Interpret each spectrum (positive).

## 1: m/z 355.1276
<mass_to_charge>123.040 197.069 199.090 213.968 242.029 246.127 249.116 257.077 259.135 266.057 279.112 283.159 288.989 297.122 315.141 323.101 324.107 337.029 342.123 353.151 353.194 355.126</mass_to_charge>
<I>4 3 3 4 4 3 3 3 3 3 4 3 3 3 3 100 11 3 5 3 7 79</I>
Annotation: Ion C17H20N2NaO5+, likely [M+Na]+ of C17H20N2O5; structure open. Another ion of the same compound would help confirm this. tR 3.4 min.
Peaks: 323.101 = C16H16N2NaO4+ (CH4O lost); 355.126 = C17H20N2NaO5+ (precursor)

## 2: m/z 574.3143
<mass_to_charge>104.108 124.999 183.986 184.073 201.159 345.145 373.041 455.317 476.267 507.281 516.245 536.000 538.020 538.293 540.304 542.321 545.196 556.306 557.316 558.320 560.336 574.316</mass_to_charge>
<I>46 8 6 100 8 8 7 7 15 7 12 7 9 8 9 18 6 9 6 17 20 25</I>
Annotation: The ion is C26H50NNaO9P+. Another ion of the same compound would help confirm this. tR 4.8 min.
Peaks: 104.108 = C5H14NO+; 183.986 = C4H3NNaO6+; 184.073 = C9H12O4+•; 345.145 = C14H27NaO6P+; 455.317 = C22H48O7P+ (C4H2NNaO2 lost); 556.306 = C26H48NNaO8P+ (H2O lost); 574.316 = C26H50NNaO9P+ (precursor)

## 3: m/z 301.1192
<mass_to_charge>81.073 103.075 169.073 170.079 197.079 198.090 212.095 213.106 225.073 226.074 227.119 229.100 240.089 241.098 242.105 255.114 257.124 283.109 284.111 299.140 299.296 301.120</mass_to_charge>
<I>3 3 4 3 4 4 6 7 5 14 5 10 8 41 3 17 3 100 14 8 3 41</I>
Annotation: The ion is C16H17N2O4+. tR 3.3 min.
Peaks: 226.074 = C13H10N2O2+•; 227.119 = C14H15N2O+ (C2H2O3 lost); 241.098 = C14H13N2O2+ (C2H4O2 lost); 255.114 = C15H15N2O2+ (CH2O2 lost); 283.109 = C16H15N2O3+ (H2O lost); 301.120 = C16H17N2O4+ (precursor)

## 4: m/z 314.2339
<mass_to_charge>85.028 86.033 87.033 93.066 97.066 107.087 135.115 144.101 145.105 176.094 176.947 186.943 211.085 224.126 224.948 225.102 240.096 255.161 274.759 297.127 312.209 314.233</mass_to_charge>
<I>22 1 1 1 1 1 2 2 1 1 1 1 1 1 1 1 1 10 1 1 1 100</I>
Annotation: Lipid: CAR 10:1 (C17H31NO4, [M+H]+). tR 4.4 min.
Peaks: 85.028 = C4H5O2+; 97.066 = C6H9O+; 255.161 = C14H23O4+ (C3H9N lost); 314.233 = C17H32NO4+ (precursor)

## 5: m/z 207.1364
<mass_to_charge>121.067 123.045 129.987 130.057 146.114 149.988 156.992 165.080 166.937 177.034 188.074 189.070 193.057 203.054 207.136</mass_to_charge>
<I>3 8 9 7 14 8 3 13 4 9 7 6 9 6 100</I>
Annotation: Unknown. tR 4.1 min.

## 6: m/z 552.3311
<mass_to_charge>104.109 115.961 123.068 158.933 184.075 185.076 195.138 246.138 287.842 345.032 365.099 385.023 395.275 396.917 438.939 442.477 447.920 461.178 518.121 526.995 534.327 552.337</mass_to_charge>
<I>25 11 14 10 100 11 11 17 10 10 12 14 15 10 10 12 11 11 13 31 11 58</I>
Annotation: No annotation. tR 4.6 min.

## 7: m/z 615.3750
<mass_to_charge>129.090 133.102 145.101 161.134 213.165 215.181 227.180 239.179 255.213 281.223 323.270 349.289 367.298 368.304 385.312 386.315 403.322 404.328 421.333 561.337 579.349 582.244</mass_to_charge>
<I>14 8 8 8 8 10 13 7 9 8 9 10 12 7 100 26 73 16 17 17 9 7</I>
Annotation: Ion C32H55O11+, likely [M+H]+ of C32H54O11; structure open. tR 4.7 min.
Peaks: 133.102 = C10H13+; 145.101 = C11H13+; 161.134 = C12H17+; 213.165 = C16H21+; 215.181 = C16H23+; 227.180 = C17H23+; 255.213 = C19H27+; 385.312 = C26H41O2+; 403.322 = C26H43O3+; 421.333 = C26H45O4+ (C6H10O7 lost)

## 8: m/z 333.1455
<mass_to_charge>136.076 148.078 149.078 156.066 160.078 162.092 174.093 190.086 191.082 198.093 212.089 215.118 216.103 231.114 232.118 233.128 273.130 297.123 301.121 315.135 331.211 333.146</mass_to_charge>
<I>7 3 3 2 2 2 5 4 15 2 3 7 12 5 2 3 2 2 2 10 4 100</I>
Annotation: Best ion formula, uncertain: C17H21N2O5+. tR 3.2 min.
Peaks: 136.076 = C8H10NO+ (C9H11NO4 lost); 156.066 = C7H10NO3+ (C10H11NO2 lost); 162.092 = C10H12NO+ (C7H9NO4 lost); 174.093 = C11H12NO+ (C6H9NO4 lost); 190.086 = C11H12NO2+ (C6H9NO3 lost); 191.082 = C10H11N2O2+ (C7H10O3 lost); 198.093 = C13H12NO+ (C4H9NO4 lost); 215.118 = C13H15N2O+ (C4H6O4 lost); 216.103 = C13H14NO2+ (C4H7NO3 lost); 231.114 = C13H15N2O2+ (C4H6O3 lost); 233.128 = C13H17N2O2+ (C4H4O3 lost); 301.121 = C16H17N2O4+ (CH4O lost); 315.135 = C17H19N2O4+ (H2O lost); 333.146 = C17H21N2O5+ (precursor)

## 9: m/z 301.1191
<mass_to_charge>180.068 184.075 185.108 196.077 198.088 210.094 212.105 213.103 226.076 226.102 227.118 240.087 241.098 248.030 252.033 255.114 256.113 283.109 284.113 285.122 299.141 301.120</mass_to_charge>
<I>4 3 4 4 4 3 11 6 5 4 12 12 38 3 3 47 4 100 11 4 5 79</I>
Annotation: The ion is C16H17N2O4+. tR 3.4 min.
Peaks: 213.103 = C13H13N2O+ (C3H4O3 lost); 227.118 = C14H15N2O+ (C2H2O3 lost); 241.098 = C14H13N2O2+ (C2H4O2 lost); 255.114 = C15H15N2O2+ (CH2O2 lost); 283.109 = C16H15N2O3+ (H2O lost); 301.120 = C16H17N2O4+ (precursor)

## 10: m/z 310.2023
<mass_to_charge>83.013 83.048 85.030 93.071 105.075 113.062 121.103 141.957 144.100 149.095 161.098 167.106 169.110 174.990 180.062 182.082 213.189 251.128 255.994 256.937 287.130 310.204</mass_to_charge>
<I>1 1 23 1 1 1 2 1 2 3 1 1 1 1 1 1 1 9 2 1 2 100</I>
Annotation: The ion is C17H28NO4+. Likely class: Fatty Acyls. tR 3.7 min.
Peaks: 83.013 = C4H3O2+; 85.030 = C4H5O2+; 93.071 = C7H9+; 121.103 = C9H13+ (C8H15NO4 lost); 161.098 = C11H13O+ (C6H15NO3 lost); 182.082 = C9H12NO3+ (C8H16O lost); 251.128 = C14H19O4+ (C3H9N lost); 310.204 = C17H28NO4+ (precursor)

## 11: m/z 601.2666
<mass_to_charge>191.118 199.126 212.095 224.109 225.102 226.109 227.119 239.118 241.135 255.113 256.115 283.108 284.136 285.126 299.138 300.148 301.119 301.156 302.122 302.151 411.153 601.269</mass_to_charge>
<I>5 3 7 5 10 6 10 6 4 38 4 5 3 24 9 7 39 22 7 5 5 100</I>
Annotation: Ion C33H37N4O7+, likely [M+H]+ of C33H36N4O7; structure open. tR 3.2 min.
Peaks: 191.118 = C11H15N2O+; 212.095 = C13H12N2O+•; 224.109 = C15H14NO+; 225.102 = C14H13N2O+; 226.109 = C11H16NO4+; 227.119 = C14H15N2O+; 239.118 = C15H15N2O+; 241.135 = C15H17N2O+; 255.113 = C15H15N2O2+; 283.108 = C16H15N2O3+; 285.126 = C16H17N2O3+; 300.148 = C17H20N2O3+•; 301.119 = C16H17N2O4+; 301.156 = C17H21N2O3+; 302.151 = C16H20N3O3+; 601.269 = C33H37N4O7+ (precursor)

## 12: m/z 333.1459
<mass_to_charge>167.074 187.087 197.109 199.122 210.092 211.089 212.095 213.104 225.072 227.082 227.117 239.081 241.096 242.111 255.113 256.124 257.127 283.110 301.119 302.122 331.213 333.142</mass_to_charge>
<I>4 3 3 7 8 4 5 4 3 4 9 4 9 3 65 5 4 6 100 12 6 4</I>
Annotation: Ion C17H21N2O5+, likely [M+H]+ of C17H20N2O5; structure open. tR 3.2 min.
Peaks: 210.092 = C14H12NO+ (C3H9NO4 lost); 227.082 = C13H11N2O2+ (C4H10O3 lost); 255.113 = C15H15N2O2+ (C2H6O3 lost); 283.110 = C16H15N2O3+ (CH6O2 lost); 301.119 = C16H17N2O4+ (CH4O lost); 333.142 = C17H21N2O5+ (precursor)

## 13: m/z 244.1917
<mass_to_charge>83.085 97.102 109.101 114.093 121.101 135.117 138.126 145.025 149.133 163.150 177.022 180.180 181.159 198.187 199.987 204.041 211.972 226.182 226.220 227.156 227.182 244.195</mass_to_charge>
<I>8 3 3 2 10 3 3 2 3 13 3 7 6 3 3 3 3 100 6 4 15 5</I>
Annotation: Ion C13H26NO3+, likely [M+H]+ of C13H25NO3; structure open. tR 4.4 min.
Peaks: 83.085 = C6H11+ (C7H15NO3 lost); 121.101 = C9H13+ (C4H13NO3 lost); 163.150 = C12H19+ (CH7NO3 lost); 181.159 = C12H21O+ (CH5NO2 lost); 226.182 = C13H24NO2+ (H2O lost)

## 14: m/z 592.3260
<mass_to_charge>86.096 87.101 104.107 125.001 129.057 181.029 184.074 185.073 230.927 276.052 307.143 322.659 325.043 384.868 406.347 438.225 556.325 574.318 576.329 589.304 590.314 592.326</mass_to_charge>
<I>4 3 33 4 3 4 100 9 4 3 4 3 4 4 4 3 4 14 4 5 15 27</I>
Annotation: Ion C28H51NO10P+, likely [M+H]+ of C28H50NO10P; structure open. tR 4.4 min.
Candidates for C28H50NO10P [M+H]+, with the chance of each: 2-(prostaglandin E2)-glycero-3-phosphocholine, CCCCCC(O)C=CC1C(O)CC(=O)C1CC=CCCCC(=O)OC(CO)COP(=O)([O-])OCC[N+](C)(C)C (0.25); 2-(prostaglandin H2)-glycero-3-phosphocholine, CCCCCC(O)C=CC1C2CC(OO2)C1CC=CCCCC(=O)OC(CO)COP(=O)([O-])OCC[N+](C)(C)C (0.20); none of these (0.55)
Peaks: 104.107 = C5H14NO+; 125.001 = C2H6O4P+; 184.074 = C5H15NO4P+; 574.318 = C28H49NO9P+ (H2O lost); 592.326 = C28H51NO10P+ (precursor)

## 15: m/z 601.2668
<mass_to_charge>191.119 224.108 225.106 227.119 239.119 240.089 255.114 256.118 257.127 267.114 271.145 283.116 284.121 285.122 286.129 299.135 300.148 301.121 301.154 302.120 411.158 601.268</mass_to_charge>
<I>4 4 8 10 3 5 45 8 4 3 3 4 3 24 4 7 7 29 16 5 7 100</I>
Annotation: Ion C33H37N4O7+, likely [M+H]+ of C33H36N4O7; structure open. tR 3.2 min.
Peaks: 191.119 = C11H15N2O+; 224.108 = C15H14NO+; 227.119 = C14H15N2O+; 239.119 = C15H15N2O+; 240.089 = C11H14NO5+; 255.114 = C15H15N2O2+; 257.127 = C10H17N4O4+; 267.114 = C16H15N2O2+; 271.145 = C16H19N2O2+; 285.122 = C11H17N4O5+; 286.129 = C13H20NO6+; 299.135 = C12H19N4O5+; 300.148 = C17H20N2O3+•; 301.121 = C16H17N2O4+; 301.154 = C14H23NO6+•; 302.120 = C20H16NO2+; 411.158 = C22H23N2O6+ (C11H14N2O lost); 601.268 = C33H37N4O7+ (precursor)

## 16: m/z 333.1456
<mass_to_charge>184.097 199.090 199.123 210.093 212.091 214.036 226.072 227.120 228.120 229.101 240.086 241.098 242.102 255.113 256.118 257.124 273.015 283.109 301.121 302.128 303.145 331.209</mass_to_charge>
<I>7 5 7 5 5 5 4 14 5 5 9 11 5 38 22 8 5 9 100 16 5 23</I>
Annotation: Ion C17H21N2O5+, likely [M+H]+ of C17H20N2O5; structure open. tR 3.3 min.
Peaks: 184.097 = C9H14NO3+ (C8H7NO2 lost); 199.123 = C13H15N2+ (C4H6O5 lost); 210.093 = C14H12NO+ (C3H9NO4 lost); 226.072 = C10H12NO5+ (C7H9N lost); 241.098 = C14H13N2O2+ (C3H8O3 lost); 255.113 = C15H15N2O2+ (C2H6O3 lost); 256.118 = C12H18NO5+ (C5H3N lost); 283.109 = C16H15N2O3+ (CH6O2 lost); 301.121 = C16H17N2O4+ (CH4O lost); 302.128 = C16H18N2O4+•

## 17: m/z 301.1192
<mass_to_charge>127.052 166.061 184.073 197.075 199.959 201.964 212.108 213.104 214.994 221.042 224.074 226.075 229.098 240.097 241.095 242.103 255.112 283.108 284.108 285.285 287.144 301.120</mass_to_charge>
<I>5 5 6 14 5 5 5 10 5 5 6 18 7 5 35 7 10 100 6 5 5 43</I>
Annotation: Ion C16H17N2O4+, likely [M+H]+ of C16H16N2O4; structure open. tR 3.3 min.
Peaks: 127.052 = C5H7N2O2+ (C11H10O2 lost); 212.108 = C14H14NO+ (C2H3NO3 lost); 213.104 = C13H13N2O+ (C3H4O3 lost); 226.075 = C13H10N2O2+•; 229.098 = C13H13N2O2+ (C3H4O2 lost); 283.108 = C16H15N2O3+ (H2O lost); 301.120 = C16H17N2O4+ (precursor)

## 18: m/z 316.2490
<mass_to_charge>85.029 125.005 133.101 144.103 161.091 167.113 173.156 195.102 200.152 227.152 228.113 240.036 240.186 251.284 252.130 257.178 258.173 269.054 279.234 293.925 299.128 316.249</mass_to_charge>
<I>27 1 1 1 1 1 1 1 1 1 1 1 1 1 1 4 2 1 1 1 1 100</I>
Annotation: CAR 10:0, C17H33NO4, [M+H]+; acylcarnitine by its class-specific fragments. Branching and the place of the chain on the backbone are not determined. tR 4.9 min.
Peaks: 85.029 = C4H5O2+; 258.173 = C13H24NO4+ (C4H10 lost); 316.249 = C17H34NO4+ (precursor)

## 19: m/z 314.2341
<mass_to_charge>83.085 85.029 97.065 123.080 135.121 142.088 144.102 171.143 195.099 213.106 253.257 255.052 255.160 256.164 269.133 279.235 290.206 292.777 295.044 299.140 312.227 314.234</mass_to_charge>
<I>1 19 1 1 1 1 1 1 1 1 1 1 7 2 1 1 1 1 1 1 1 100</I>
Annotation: Level 3: CAR 10:1 | C17H31NO4 | [M+H]+. tR 4.4 min.
Peaks: 85.029 = C4H5O2+; 97.065 = C6H9O+; 144.102 = C7H14NO2+ (C10H18O2 lost); 255.160 = C14H23O4+ (C3H9N lost); 314.234 = C17H32NO4+ (precursor)

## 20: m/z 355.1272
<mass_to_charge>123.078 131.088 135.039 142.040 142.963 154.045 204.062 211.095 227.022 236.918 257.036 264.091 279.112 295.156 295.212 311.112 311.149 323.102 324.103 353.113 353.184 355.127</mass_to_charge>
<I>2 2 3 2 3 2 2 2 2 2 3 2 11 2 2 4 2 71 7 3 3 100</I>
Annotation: Ion C17H20N2NaO5+, likely [M+Na]+ of C17H20N2O5; structure open. Another ion of the same compound would help confirm this. tR 3.4 min.
Peaks: 279.112 = C15H16N2NaO2+ (C2H4O3 lost); 323.102 = C16H16N2NaO4+ (CH4O lost); 355.127 = C17H20N2NaO5+ (precursor)

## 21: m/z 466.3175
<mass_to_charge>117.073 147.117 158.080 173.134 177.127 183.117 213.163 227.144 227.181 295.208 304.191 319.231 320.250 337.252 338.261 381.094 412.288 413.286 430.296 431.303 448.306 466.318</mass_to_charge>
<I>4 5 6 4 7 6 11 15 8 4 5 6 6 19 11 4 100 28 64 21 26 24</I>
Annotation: C26H43NO6, [M+H]+: glycocholic acid or an isomer (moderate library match). CC(CCC(=O)NCC(=O)O)C1CCC2C3C(O)CC4CC(O)CCC4(C)C3CC(O)C12C. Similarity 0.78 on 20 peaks. tR 4.8 min.
Peaks: 173.134 = C13H17+; 183.117 = C14H15+; 227.144 = C16H19O+; 227.181 = C17H23+; 338.261 = C24H34O+•; 412.288 = C26H38NO3+ (3 H2O lost); 430.296 = C26H40NO4+ (2 H2O lost); 431.303 = C26H41NO4+•; 448.306 = C26H42NO5+ (H2O lost); 466.318 = C26H44NO6+ (precursor)

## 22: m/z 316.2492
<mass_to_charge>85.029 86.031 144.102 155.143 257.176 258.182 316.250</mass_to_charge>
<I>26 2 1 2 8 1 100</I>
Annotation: CAR 10:0, C17H33NO4, [M+H]+; acylcarnitine by its class-specific fragments. The spectrum gives chain length, not branching or attachment site. tR 4.9 min.
Peaks: 85.029 = C4H5O2+; 144.102 = C7H14NO2+ (C10H20O2 lost); 257.176 = C14H25O4+ (C3H9N lost); 316.250 = C17H34NO4+ (precursor)

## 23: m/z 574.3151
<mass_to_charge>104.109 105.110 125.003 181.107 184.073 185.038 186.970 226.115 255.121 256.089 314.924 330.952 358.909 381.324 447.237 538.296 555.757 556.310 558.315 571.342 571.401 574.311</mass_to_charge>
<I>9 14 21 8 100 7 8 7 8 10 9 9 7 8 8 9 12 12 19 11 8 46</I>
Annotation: The ion is C28H49NO9P+. tR 4.5 min.
Candidates for C28H50NO10P [M+H-H2O]+, with the chance of each: 2-(prostaglandin H2)-glycero-3-phosphocholine, CCCCCC(O)C=CC1C2CC(OO2)C1CC=CCCCC(=O)OC(CO)COP(=O)([O-])OCC[N+](C)(C)C (0.15); 2-(prostaglandin E2)-glycero-3-phosphocholine, CCCCCC(O)C=CC1C(O)CC(=O)C1CC=CCCCC(=O)OC(CO)COP(=O)([O-])OCC[N+](C)(C)C (0.15); none of these (0.70)
Peaks: 184.073 = C9H12O4+•; 185.038 = C8H10O3P+; 538.296 = C28H45NO7P+ (2 H2O lost); 574.311 = C28H49NO9P+ (precursor)

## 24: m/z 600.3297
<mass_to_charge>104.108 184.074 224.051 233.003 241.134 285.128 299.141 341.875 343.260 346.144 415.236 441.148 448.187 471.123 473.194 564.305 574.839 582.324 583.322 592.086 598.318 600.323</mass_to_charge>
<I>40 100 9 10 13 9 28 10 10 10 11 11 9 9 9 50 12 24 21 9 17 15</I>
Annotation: The ion is C30H51NO9P+. Likely class: Glycerophospholipids. tR 4.6 min.
Peaks: 104.108 = C5H14NO+; 184.074 = C5H15NO4P+; 299.141 = C15H24O4P+; 346.144 = C15H25NO6P+; 473.194 = C22H34O9P+ (C8H17N lost); 582.324 = C30H49NO8P+ (H2O lost)

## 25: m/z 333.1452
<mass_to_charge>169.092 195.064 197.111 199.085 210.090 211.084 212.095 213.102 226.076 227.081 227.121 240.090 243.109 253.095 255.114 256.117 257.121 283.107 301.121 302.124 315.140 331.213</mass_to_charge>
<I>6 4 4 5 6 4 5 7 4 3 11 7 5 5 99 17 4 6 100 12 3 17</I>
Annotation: Ion C17H21N2O5+, likely [M+H]+ of C17H20N2O5; structure open. tR 3.2 min.
Peaks: 255.114 = C15H15N2O2+ (C2H6O3 lost); 301.121 = C16H17N2O4+ (CH4O lost)

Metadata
Source: Homo sapiens
Instrument: maXis 4G
Preparation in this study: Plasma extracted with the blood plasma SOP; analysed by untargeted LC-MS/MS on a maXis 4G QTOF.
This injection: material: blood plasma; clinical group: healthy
Study: Nobel twin study blood plasma
